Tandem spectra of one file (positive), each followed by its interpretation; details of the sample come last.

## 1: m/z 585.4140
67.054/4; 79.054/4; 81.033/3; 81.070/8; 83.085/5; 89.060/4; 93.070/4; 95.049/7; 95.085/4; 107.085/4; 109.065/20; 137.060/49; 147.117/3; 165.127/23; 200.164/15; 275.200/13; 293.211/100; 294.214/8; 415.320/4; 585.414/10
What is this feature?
Composition C36H57O6+; not identified further. Confidence 0.96. Elutes at 8.0 min.
Peak assignments: 81.070 C6H9+ | 83.085 C6H11+ | 95.049 C6H7O+ | 109.065 C7H9O+ | 137.060 C8H9O2+ | 165.127 C11H17O+ | 275.200 C18H27O2+ | 293.211 C18H29O3+ | 585.414 precursor

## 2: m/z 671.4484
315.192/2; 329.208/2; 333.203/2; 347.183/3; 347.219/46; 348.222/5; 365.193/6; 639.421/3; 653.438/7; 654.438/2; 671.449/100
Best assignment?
Composition C38H64NaO8+; not identified further. Confidence 0.94. Elutes at 7.9 min.
Peak assignments: 329.208 C19H30NaO3+ | 347.183 C18H28NaO5+ | 347.219 C19H32NaO4+ | 365.193 C18H30NaO6+ | 639.421 C37H60NaO7+ | 653.438 C38H62NaO7+ | 671.449 precursor

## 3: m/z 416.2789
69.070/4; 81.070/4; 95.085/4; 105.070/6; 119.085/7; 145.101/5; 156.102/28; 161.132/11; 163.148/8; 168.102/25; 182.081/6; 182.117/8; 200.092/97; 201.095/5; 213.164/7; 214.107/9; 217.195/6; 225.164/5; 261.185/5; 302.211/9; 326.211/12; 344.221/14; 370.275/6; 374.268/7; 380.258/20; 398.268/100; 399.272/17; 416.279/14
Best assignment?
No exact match. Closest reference: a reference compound, CCC(C)c1c(O)c(C(=O)C2C3C(C)CC(C)CC3C=CC2C2(C)OC2C)c(O)n1C ([M+H]+ 430.2952), shifted by -14.0157 (-CH2). Ion C25H38NO4+, neutral C25H37NO4. Likely change: one CH2 fewer (demethylated form or lower homolog). The link is tentative. Elutes at 8.0 min.
Peak assignments: 69.070 C5H9+ | 81.070 C6H9+ | 95.085 C7H11+ | 105.070 C8H9+ | 119.085 C9H11+ | 145.101 C11H13+ | 156.102 C8H14NO2+ | 161.132 C12H17+ | 163.148 C12H19+ | 168.102 C9H14NO2+ | 182.081 C9H12NO3+ | 182.117 C10H16NO2+ | 200.092 C9H14NO4+ | 213.164 C16H21+ | 214.107 C10H16NO4+ | 217.195 C16H25+ | 225.164 C17H21+ | 261.185 C17H25O2+ | 302.211 C19H28NO2+ | 326.211 C21H28NO2+ | 344.221 C21H30NO3+ | 370.275 C24H36NO2+ | 374.268 C23H36NO3+ | 380.258 C25H34NO2+ | 398.268 C25H36NO3+ | 416.279 precursor

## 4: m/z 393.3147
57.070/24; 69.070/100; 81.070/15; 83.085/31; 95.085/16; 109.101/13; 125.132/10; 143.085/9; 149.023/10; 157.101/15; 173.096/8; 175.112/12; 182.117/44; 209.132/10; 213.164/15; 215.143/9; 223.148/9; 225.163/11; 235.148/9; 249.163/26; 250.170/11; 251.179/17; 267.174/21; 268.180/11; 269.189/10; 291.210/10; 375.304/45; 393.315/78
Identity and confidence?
Composition C28H41O+; not identified further. Likely class: Steroids and steroid derivatives. Confidence 0.96. Elutes at 7.9 min.
Peak assignments: 57.070 C4H9+ | 69.070 C5H9+ | 81.070 C6H9+ | 83.085 C6H11+ | 95.085 C7H11+ | 109.101 C8H13+ | 125.132 C9H17+ | 143.085 C11H11+ | 157.101 C12H13+ | 173.096 C12H13O+ | 175.112 C12H15O+ | 209.132 C16H17+ | 213.164 C16H21+ | 215.143 C15H19O+ | 223.148 C17H19+ | 225.163 C17H21+ | 235.148 C18H19+ | 249.163 C19H21+ | 251.179 C19H23+ | 267.174 C19H23O+ | 269.189 C19H25O+ | 291.210 C22H27+ | 375.304 C28H39+ | 393.315 precursor

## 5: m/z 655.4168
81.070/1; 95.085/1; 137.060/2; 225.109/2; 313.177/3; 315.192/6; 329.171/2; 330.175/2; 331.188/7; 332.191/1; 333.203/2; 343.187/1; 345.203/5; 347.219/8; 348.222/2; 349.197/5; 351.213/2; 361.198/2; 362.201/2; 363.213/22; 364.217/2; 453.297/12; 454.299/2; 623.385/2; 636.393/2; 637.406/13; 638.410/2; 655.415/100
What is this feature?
Ion C37H60NaO8+, likely [M+Na]+ of C37H60O8; structure open. Confidence 0.96. Elutes at 8.0 min.
Peak assignments: 81.070 C6H9+ | 95.085 C7H11+ | 137.060 C8H9O2+ | 225.109 C10H18NaO4+ | 313.177 C18H26NaO3+ | 315.192 C18H28NaO3+ | 329.171 C18H26NaO4+ | 331.188 C18H28NaO4+ | 333.203 C18H30NaO4+ | 343.187 C19H28NaO4+ | 345.203 C19H30NaO4+ | 347.219 C19H32NaO4+ | 351.213 C18H32NaO5+ | 361.198 C19H30NaO5+ | 363.213 C19H32NaO5+ | 453.297 C27H42NaO4+ | 637.406 C37H58NaO7+ | 655.415 precursor

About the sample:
Source: Alternaria
Acquired on: Q Exactive
Material: fungal culture extract
Method: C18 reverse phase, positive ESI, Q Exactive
Time: 3 weeks
Extract: ethyl acetate
Study: Chemical and Genetic Fungal Diversity
